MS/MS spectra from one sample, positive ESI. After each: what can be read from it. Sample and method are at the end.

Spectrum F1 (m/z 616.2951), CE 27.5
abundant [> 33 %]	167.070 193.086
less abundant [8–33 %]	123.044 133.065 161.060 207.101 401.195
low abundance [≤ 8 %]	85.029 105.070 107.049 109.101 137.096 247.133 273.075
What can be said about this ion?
Ion C29H46NO13+, likely [M+NH4]+ of C29H42O13; structure open.
Structure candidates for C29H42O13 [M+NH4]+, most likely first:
  COc1cc(CCC(O)CC(CCc2cc(OC)c(O)c(OC)c2)OC2OC(CO)C(O)C(O)C2O)cc(OC)c1O (in silico) 13%
  COc1cc(CCC(O)CC(O)CCc2cc(OC)c(OC3OC(CO)C(O)C(O)C3O)c(OC)c2)cc(OC)c1O (in silico) 3%
  none of these 84%
Peaks:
  105.070: C8H9+
  123.044: C7H7O2+
  133.065: C9H9O+
  137.096: C9H13O+
  161.060: C10H9O2+
  167.070: C9H11O3+
  193.086: C11H13O3+
  207.101: C12H15O3+
  247.133: C15H19O3+
  273.075: C15H13O5+

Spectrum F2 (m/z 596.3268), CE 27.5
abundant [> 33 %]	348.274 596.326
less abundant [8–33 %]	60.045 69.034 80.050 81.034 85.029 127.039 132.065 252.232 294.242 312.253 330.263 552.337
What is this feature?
Ion C27H50NO13+, likely [M+H]+ of C27H49NO13; structure open.
Peaks:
  60.045: C2H6NO+
  69.034: C4H5O+
  80.050: C5H6N+
  81.034: C5H5O+
  85.029: C4H5O2+
  127.039: C6H7O3+
  132.065: C5H10NO3+
  252.232: C16H30NO+
  294.242: C18H32NO2+
  312.253: C18H34NO3+
  330.263: C18H36NO4+
  348.274: C18H38NO5+
  552.337: C26H50NO11+ loss of CO2
  596.326: precursor

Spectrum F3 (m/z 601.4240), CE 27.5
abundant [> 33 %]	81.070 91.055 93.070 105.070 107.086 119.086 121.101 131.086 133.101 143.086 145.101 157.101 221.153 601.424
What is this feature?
Ion formula C40H57O4+; adduct and structure open. Likely class: Prenol lipids.
Peaks:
  81.070: C6H9+
  91.055: C7H7+
  93.070: C7H9+
  105.070: C8H9+
  107.086: C8H11+
  119.086: C9H11+
  121.101: C9H13+
  131.086: C10H11+
  133.101: C10H13+
  143.086: C11H11+
  145.101: C11H13+
  157.101: C12H13+
  221.153: C14H21O2+
  601.424: precursor

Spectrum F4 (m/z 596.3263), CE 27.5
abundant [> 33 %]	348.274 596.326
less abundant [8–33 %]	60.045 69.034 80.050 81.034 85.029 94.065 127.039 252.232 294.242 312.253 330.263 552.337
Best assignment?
Ion C27H50NO13+, likely [M+H]+ of C27H49NO13; structure open.
Peaks:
  60.045: C2H6NO+
  69.034: C4H5O+
  80.050: C5H6N+
  81.034: C5H5O+
  85.029: C4H5O2+
  94.065: C6H8N+
  127.039: C6H7O3+
  252.232: C16H30NO+
  294.242: C18H32NO2+
  312.253: C18H34NO3+
  330.263: C18H36NO4+
  348.274: C18H38NO5+
  552.337: C26H50NO11+ loss of CO2
  596.326: precursor

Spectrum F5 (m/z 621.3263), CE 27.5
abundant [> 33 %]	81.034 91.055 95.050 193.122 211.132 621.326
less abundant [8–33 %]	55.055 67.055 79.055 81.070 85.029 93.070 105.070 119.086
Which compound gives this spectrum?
Tentative composition C33H49O11+.
Peaks:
  55.055: C4H7+
  67.055: C5H7+
  79.055: C6H7+
  81.034: C5H5O+
  81.070: C6H9+
  85.029: C4H5O2+
  91.055: C7H7+
  93.070: C7H9+
  95.050: C6H7O+
  105.070: C8H9+
  119.086: C9H11+
  193.122: C12H17O2+
  211.132: C12H19O3+
  621.326: precursor

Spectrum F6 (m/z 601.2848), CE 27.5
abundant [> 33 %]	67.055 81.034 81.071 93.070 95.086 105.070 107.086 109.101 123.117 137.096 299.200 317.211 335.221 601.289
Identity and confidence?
Level 3: related to the [M+H]+ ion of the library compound, C=C1CCC2C(C)(COC3OC(COC(=O)CC(=O)O)C(O)C(O)C3O)CCCC2(C)C1CCC1=CCOC1=O, with +H2O2 (+34.0055 Da). 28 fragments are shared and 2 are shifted. Likely C29H44O13, observed as [M+H]+. The formula is firmer than the structure.
Peaks:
  67.055: C5H7+
  81.034: C5H5O+
  81.071: C6H9+
  93.070: C7H9+
  95.086: C7H11+
  105.070: C8H9+
  107.086: C8H11+
  109.101: C8H13+
  123.117: C9H15+
  601.289: precursor

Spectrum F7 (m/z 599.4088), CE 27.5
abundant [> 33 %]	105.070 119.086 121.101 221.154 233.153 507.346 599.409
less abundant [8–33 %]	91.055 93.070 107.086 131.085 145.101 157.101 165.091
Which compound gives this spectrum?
Ion formula C40H55O4+; adduct and structure open. Likely class: Prenol lipids.
Peaks:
  91.055: C7H7+
  93.070: C7H9+
  105.070: C8H9+
  107.086: C8H11+
  119.086: C9H11+
  121.101: C9H13+
  131.085: C10H11+
  145.101: C11H13+
  157.101: C12H13+
  165.091: C10H13O2+
  221.154: C14H21O2+
  233.153: C15H21O2+
  507.346: C33H47O4+ loss of C7H8
  599.409: precursor

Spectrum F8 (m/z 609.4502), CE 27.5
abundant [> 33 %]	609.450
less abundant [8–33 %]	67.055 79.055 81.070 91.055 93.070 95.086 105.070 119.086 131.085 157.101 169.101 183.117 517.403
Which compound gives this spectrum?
Ion formula C39H61O5+; adduct and structure open.
Peaks:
  67.055: C5H7+
  79.055: C6H7+
  81.070: C6H9+
  91.055: C7H7+
  93.070: C7H9+
  95.086: C7H11+
  105.070: C8H9+
  119.086: C9H11+
  131.085: C10H11+
  157.101: C12H13+
  169.101: C13H13+
  183.117: C14H15+
  517.403: C36H53O2+ loss of C3H8O3
  609.450: precursor

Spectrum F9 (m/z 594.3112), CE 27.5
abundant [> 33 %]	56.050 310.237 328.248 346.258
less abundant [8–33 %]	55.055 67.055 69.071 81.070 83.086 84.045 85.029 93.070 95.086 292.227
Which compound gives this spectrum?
Ion C27H48NO13+, likely [M+H]+ of C27H47NO13; structure open.
Peaks:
  55.055: C4H7+
  56.050: C3H6N+
  67.055: C5H7+
  69.071: C5H9+
  81.070: C6H9+
  83.086: C6H11+
  84.045: C4H6NO+
  85.029: C4H5O2+
  93.070: C7H9+
  95.086: C7H11+
  292.227: C18H30NO2+
  310.237: C18H32NO3+
  328.248: C18H34NO4+
  346.258: C18H36NO5+

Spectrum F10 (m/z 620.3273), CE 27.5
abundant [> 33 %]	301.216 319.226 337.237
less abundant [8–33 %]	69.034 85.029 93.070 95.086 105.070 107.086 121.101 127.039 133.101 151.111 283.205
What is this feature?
Ion C29H50NO13+, likely [M+NH4]+ of C29H46O13; structure open.
Peaks:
  69.034: C4H5O+
  85.029: C4H5O2+
  93.070: C7H9+
  95.086: C7H11+
  105.070: C8H9+
  107.086: C8H11+
  121.101: C9H13+
  127.039: C6H7O3+
  133.101: C10H13+
  151.111: C10H15O+
  283.205: C20H27O+
  301.216: C20H29O2+
  319.226: C20H31O3+
  337.237: C20H33O4+

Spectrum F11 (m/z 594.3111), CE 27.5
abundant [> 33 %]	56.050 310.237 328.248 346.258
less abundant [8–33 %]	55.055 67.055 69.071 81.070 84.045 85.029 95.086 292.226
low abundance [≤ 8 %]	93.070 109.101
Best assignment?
Ion C27H48NO13+, likely [M+H]+ of C27H47NO13; structure open.
Peaks:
  55.055: C4H7+
  56.050: C3H6N+
  67.055: C5H7+
  69.071: C5H9+
  81.070: C6H9+
  84.045: C4H6NO+
  85.029: C4H5O2+
  93.070: C7H9+
  95.086: C7H11+
  109.101: C8H13+
  292.226: C18H30NO2+
  310.237: C18H32NO3+
  328.248: C18H34NO4+
  346.258: C18H36NO5+

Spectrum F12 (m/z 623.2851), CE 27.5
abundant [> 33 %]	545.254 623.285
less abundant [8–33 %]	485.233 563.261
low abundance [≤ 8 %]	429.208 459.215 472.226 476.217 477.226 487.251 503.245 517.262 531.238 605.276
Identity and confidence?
Ion C36H39N4O6+, likely [M+H]+ of C36H38N4O6; structure open. Likely class: Tetrapyrroles and derivatives.
Structure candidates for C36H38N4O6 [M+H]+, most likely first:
  C=Cc1c(C)c2cc3nc(cc4nc(cc5[nH]c(cc1[nH]2)c(C)c5CCC(=O)O)C(CCC(=O)O)=C4C)C(C)=C3C(C)OC(C)=O 10%
  C=Cc1c(C)c2cc3nc(cc4nc(cc5[nH]c(cc1[nH]2)c(C)c5C(C)OC(C)=O)C(C)=C4CCC(=O)O)C(CCC(=O)O)=C3C 5%
  none of these 85%
Peaks:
  429.208: C29H25N4+ loss of C7H14O6
  472.226: C33H30NO2+ loss of C3H9N3O4
  476.217: C27H30N3O5+ loss of C9H9NO
  477.226: C29H33O6+ loss of C7H6N4
  503.245: C32H31N4O2+ loss of C4H8O4
  531.238: C33H31N4O3+ loss of C3H8O3
  545.254: C34H33N4O3+ loss of C2H6O3
  605.276: C36H37N4O5+ loss of H2O
  623.285: precursor

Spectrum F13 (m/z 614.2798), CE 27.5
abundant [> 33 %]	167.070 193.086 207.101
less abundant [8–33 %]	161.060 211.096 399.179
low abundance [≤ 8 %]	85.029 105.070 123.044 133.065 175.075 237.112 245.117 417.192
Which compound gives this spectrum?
Ion C29H44NO13+, likely [M+NH4]+ of C29H40O13; structure open.
Peaks:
  105.070: C8H9+
  123.044: C7H7O2+
  133.065: C9H9O+
  161.060: C10H9O2+
  167.070: C9H11O3+
  175.075: C11H11O2+
  193.086: C11H13O3+
  207.101: C12H15O3+
  211.096: C11H15O4+
  245.117: C15H17O3+

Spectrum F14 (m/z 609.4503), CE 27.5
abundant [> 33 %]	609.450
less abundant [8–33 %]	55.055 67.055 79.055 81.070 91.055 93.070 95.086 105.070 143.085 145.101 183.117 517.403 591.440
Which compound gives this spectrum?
Ion formula C39H61O5+; adduct and structure open.
Peaks:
  55.055: C4H7+
  67.055: C5H7+
  79.055: C6H7+
  81.070: C6H9+
  91.055: C7H7+
  93.070: C7H9+
  95.086: C7H11+
  105.070: C8H9+
  143.085: C11H11+
  145.101: C11H13+
  183.117: C14H15+
  517.403: C36H53O2+ loss of C3H8O3
  591.440: C39H59O4+ loss of H2O
  609.450: precursor

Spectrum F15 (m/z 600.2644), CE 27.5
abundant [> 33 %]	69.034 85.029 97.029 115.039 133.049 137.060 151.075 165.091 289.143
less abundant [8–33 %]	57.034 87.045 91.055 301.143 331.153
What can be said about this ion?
Ion C28H42NO13+, likely [M+NH4]+ of C28H38O13; structure open.
Peaks:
  57.034: C3H5O+
  69.034: C4H5O+
  85.029: C4H5O2+
  87.045: C4H7O2+
  91.055: C7H7+
  97.029: C5H5O2+
  115.039: C5H7O3+
  133.049: C5H9O4+
  137.060: C8H9O2+
  151.075: C9H11O2+
  165.091: C10H13O2+
  289.143: C17H21O4+
  301.143: C18H21O4+
  331.153: C19H23O5+

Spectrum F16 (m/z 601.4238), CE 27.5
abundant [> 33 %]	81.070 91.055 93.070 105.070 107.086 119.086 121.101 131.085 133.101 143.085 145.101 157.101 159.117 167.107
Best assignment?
Ion formula C40H57O4+; adduct and structure open. Likely class: Prenol lipids.
Peaks:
  81.070: C6H9+
  91.055: C7H7+
  93.070: C7H9+
  105.070: C8H9+
  107.086: C8H11+
  119.086: C9H11+
  121.101: C9H13+
  131.085: C10H11+
  133.101: C10H13+
  143.085: C11H11+
  145.101: C11H13+
  157.101: C12H13+
  159.117: C12H15+
  167.107: C10H15O2+

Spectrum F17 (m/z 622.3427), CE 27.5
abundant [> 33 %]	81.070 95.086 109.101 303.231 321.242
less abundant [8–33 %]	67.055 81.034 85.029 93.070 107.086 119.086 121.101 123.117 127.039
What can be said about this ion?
Ion C29H52NO13+, likely [M+NH4]+ of C29H48O13; structure open.
Peaks:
  67.055: C5H7+
  81.034: C5H5O+
  81.070: C6H9+
  85.029: C4H5O2+
  93.070: C7H9+
  95.086: C7H11+
  107.086: C8H11+
  109.101: C8H13+
  119.086: C9H11+
  121.101: C9H13+
  123.117: C9H15+
  127.039: C6H7O3+
  303.231: C20H31O2+
  321.242: C20H33O3+

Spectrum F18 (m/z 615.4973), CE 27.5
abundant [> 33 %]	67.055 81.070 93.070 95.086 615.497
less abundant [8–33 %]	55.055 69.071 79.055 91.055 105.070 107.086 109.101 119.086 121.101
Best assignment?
Ion C39H67O5+, likely [M+H]+ of C39H66O5; structure open. Likely class: Glycerolipids.
Peaks:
  55.055: C4H7+
  67.055: C5H7+
  69.071: C5H9+
  79.055: C6H7+
  81.070: C6H9+
  91.055: C7H7+
  93.070: C7H9+
  95.086: C7H11+
  105.070: C8H9+
  107.086: C8H11+
  109.101: C8H13+
  119.086: C9H11+
  121.101: C9H13+
  615.497: precursor

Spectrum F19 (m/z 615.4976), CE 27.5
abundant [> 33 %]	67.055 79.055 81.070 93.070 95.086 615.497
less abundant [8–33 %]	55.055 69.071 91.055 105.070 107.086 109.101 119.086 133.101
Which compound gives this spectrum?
Ion C39H67O5+, likely [M+H]+ of C39H66O5; structure open. Likely class: Glycerolipids.
Peaks:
  55.055: C4H7+
  67.055: C5H7+
  69.071: C5H9+
  79.055: C6H7+
  81.070: C6H9+
  91.055: C7H7+
  93.070: C7H9+
  95.086: C7H11+
  105.070: C8H9+
  107.086: C8H11+
  109.101: C8H13+
  119.086: C9H11+
  133.101: C10H13+
  615.497: precursor

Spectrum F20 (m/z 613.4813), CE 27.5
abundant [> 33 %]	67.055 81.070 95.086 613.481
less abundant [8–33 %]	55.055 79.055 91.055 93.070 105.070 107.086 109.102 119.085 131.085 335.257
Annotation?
Ion C39H65O5+, likely [M+H]+ of C39H64O5; structure open. Likely class: Glycerolipids.
Peaks:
  55.055: C4H7+
  67.055: C5H7+
  79.055: C6H7+
  81.070: C6H9+
  91.055: C7H7+
  93.070: C7H9+
  95.086: C7H11+
  105.070: C8H9+
  107.086: C8H11+
  109.102: C8H13+
  119.085: C9H11+
  131.085: C10H11+
  335.257: C21H35O3+
  613.481: precursor

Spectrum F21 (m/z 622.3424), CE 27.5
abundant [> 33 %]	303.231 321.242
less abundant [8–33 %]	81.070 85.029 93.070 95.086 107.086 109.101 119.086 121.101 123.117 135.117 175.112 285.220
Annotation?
Ion C29H52NO13+, likely [M+NH4]+ of C29H48O13; structure open.
Peaks:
  81.070: C6H9+
  85.029: C4H5O2+
  93.070: C7H9+
  95.086: C7H11+
  107.086: C8H11+
  109.101: C8H13+
  119.086: C9H11+
  121.101: C9H13+
  123.117: C9H15+
  135.117: C10H15+
  175.112: C12H15O+
  285.220: C20H29O+
  303.231: C20H31O2+
  321.242: C20H33O3+

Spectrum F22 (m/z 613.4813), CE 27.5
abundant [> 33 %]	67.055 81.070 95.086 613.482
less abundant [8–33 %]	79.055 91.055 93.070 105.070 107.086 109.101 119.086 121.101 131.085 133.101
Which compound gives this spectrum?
Ion C39H65O5+, likely [M+H]+ of C39H64O5; structure open. Likely class: Glycerolipids.
Peaks:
  67.055: C5H7+
  79.055: C6H7+
  81.070: C6H9+
  91.055: C7H7+
  93.070: C7H9+
  95.086: C7H11+
  105.070: C8H9+
  107.086: C8H11+
  109.101: C8H13+
  119.086: C9H11+
  121.101: C9H13+
  131.085: C10H11+
  133.101: C10H13+
  613.482: precursor

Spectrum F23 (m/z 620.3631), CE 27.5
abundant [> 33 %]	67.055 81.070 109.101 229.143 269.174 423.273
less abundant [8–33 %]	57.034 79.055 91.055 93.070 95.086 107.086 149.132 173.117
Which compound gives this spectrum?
Ion C30H54NO12+, likely [M+NH4]+ of C30H50O12; structure open.
Peaks:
  57.034: C3H5O+
  67.055: C5H7+
  79.055: C6H7+
  81.070: C6H9+
  91.055: C7H7+
  93.070: C7H9+
  95.086: C7H11+
  107.086: C8H11+
  109.101: C8H13+
  149.132: C11H17+
  173.117: C9H17O3+
  229.143: C12H21O4+
  269.174: C15H25O4+
  423.273: C24H39O6+ loss of C6H15NO6

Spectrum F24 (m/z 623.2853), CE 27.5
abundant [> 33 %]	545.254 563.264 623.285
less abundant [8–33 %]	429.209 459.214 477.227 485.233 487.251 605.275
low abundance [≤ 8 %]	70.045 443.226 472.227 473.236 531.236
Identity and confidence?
Ion C36H39N4O6+, likely [M+H]+ of C36H38N4O6; structure open. Likely class: Tetrapyrroles and derivatives.
Structure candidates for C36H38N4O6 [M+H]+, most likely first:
  C=Cc1c(C)c2cc3nc(cc4nc(cc5[nH]c(cc1[nH]2)c(C)c5CCC(=O)O)C(CCC(=O)O)=C4C)C(C)=C3C(C)OC(C)=O 10%
  C=Cc1c(C)c2cc3nc(cc4nc(cc5[nH]c(cc1[nH]2)c(C)c5C(C)OC(C)=O)C(C)=C4CCC(=O)O)C(CCC(=O)O)=C3C 5%
  none of these 85%
Peaks:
  459.214: C27H29N3O4+•
  472.227: C33H30NO2+ loss of C3H9N3O4
  545.254: C34H33N4O3+ loss of C2H6O3
  563.264: C34H35N4O4+ loss of C2H4O2
  605.275: C36H37N4O5+ loss of H2O
  623.285: precursor

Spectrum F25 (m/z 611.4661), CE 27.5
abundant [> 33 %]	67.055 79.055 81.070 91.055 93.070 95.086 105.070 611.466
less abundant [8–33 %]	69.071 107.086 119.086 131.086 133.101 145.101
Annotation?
Ion formula C39H63O5+; adduct and structure open.
Peaks:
  67.055: C5H7+
  69.071: C5H9+
  79.055: C6H7+
  81.070: C6H9+
  91.055: C7H7+
  93.070: C7H9+
  95.086: C7H11+
  105.070: C8H9+
  107.086: C8H11+
  119.086: C9H11+
  131.086: C10H11+
  133.101: C10H13+
  145.101: C11H13+
  611.466: precursor

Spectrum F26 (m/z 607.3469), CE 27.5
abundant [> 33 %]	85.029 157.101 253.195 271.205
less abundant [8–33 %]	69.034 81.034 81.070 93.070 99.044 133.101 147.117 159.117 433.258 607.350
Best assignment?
Ion C33H51O10+, likely [M+H]+ of C33H50O10; structure open. Likely class: Steroids and steroid derivatives.
Peaks:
  69.034: C4H5O+
  81.034: C5H5O+
  81.070: C6H9+
  85.029: C4H5O2+
  93.070: C7H9+
  99.044: C5H7O2+
  133.101: C10H13+
  147.117: C11H15+
  157.101: C12H13+
  159.117: C12H15+
  253.195: C19H25+
  271.205: C19H27O+
  433.258: C25H37O6+ loss of C8H14O4
  607.350: precursor

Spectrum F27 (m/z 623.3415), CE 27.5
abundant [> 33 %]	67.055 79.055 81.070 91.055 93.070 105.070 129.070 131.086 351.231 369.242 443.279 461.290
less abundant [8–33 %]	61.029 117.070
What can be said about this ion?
Ion formula C33H51O11+; adduct and structure open.
Peaks:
  61.029: C2H5O2+
  67.055: C5H7+
  79.055: C6H7+
  81.070: C6H9+
  91.055: C7H7+
  93.070: C7H9+
  105.070: C8H9+
  117.070: C9H9+
  129.070: C10H9+
  131.086: C10H11+
  351.231: C24H31O2+
  369.242: C24H33O3+
  443.279: C27H39O5+ loss of C6H12O6
  461.290: C27H41O6+ loss of C6H10O5

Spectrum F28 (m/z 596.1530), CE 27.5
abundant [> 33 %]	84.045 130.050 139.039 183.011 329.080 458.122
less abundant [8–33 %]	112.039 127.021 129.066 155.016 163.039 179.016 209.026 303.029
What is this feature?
Ion C25H30N3O12S+, likely [M+H]+ of C25H29N3O12S; structure open. Likely class: Carboxylic acids and derivatives.
Structure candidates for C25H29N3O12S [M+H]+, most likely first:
  NC(CCC(=O)NC(CSc1cc(C2Oc3cc(O)cc(O)c3CC2O)cc(O)c1O)C(=O)NCC(=O)O)C(=O)O (in silico) 6%
  NC(CCC(=O)NC(CSc1c(C2Oc3cc(O)cc(O)c3CC2O)ccc(O)c1O)C(=O)NCC(=O)O)C(=O)O (in silico) 5%
  none of these 89%
Peaks:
  84.045: C4H6NO+
  112.039: C5H6NO2+
  127.021: C6H7OS+
  129.066: C5H9N2O2+
  130.050: C5H8NO3+
  139.039: C7H7O3+
  155.016: C7H7O2S+
  163.039: C9H7O3+
  179.016: C9H7O2S+
  183.011: C8H7O3S+
  209.026: C10H9O3S+
  329.080: C13H17N2O6S+
  458.122: C18H24N3O9S+ loss of C7H6O3

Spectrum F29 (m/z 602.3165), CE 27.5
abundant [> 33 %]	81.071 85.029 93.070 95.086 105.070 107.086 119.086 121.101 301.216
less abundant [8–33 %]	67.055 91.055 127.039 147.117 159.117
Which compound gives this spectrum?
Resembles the [M+NH4]+ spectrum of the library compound (C=C1CCC2C(C)(COC3OC(COC(=O)CC(=O)O)C(O)C(O)C3O)CCCC2(C)C1CCC1=CCOC1=O, m/z 584.3065); the precursor differs by +H2O. 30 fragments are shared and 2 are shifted. Ion formula C29H48NO12+. The formula is firmer than the structure.
Peaks:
  67.055: C5H7+
  81.071: C6H9+
  85.029: C4H5O2+
  91.055: C7H7+
  93.070: C7H9+
  95.086: C7H11+
  105.070: C8H9+
  107.086: C8H11+
  119.086: C9H11+
  121.101: C9H13+
  127.039: C6H7O3+
  147.117: C11H15+
  159.117: C12H15+

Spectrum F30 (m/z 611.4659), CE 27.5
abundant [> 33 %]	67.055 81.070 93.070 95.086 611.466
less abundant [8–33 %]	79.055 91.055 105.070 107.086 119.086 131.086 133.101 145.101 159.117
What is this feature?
Ion formula C39H63O5+; adduct and structure open.
Peaks:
  67.055: C5H7+
  79.055: C6H7+
  81.070: C6H9+
  91.055: C7H7+
  93.070: C7H9+
  95.086: C7H11+
  105.070: C8H9+
  107.086: C8H11+
  119.086: C9H11+
  131.086: C10H11+
  133.101: C10H13+
  145.101: C11H13+
  159.117: C12H15+
  611.466: precursor

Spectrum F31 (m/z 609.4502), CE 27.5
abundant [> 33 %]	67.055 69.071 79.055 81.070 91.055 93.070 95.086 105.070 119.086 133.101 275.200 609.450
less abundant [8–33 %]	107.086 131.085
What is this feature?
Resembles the [M+H-H2O]+ spectrum of DG 36:6 (m/z 595.4721); the precursor differs by +O -H2. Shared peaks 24, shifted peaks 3. That gives C39H61O5+. Treat the relationship as a lead only.
Peaks:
  79.055: C6H7+
  81.070: C6H9+
  91.055: C7H7+
  93.070: C7H9+
  95.086: C7H11+
  105.070: C8H9+
  107.086: C8H11+
  119.086: C9H11+
  131.085: C10H11+
  133.101: C10H13+
  275.200: C18H27O2+
  609.450: precursor

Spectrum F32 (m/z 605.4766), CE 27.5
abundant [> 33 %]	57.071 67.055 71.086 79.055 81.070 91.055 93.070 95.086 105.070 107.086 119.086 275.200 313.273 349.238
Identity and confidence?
Ion formula C37H65O6+; adduct and structure open.
Peaks:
  57.071: C4H9+
  67.055: C5H7+
  71.086: C5H11+
  79.055: C6H7+
  81.070: C6H9+
  91.055: C7H7+
  93.070: C7H9+
  95.086: C7H11+
  105.070: C8H9+
  107.086: C8H11+
  119.086: C9H11+
  275.200: C18H27O2+
  313.273: C19H37O3+
  349.238: C21H33O4+

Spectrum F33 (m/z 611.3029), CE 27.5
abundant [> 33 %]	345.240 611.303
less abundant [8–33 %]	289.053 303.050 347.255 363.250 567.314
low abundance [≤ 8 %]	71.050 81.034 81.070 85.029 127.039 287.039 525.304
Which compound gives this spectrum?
Ion C29H48NaO12+, likely [M+Na]+ of C29H48O12; structure open.
Peaks:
  81.070: C6H9+
  85.029: C4H5O2+
  289.053: C9H14NaO9+
  303.050: C15H11O7+
  345.240: C20H34NaO3+
  347.255: C20H36NaO3+
  363.250: C20H36NaO4+
  525.304: C26H46NaO9+ loss of C3H2O3
  567.314: C28H48NaO10+ loss of CO2
  611.303: precursor

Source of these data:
Organism listed for the study: Dioscorea bulbifera
Mass spectrometer: Q Exactive
Title: Reference metabolome of Dioscorea bulbifera, several tissues, redundant spectra removed
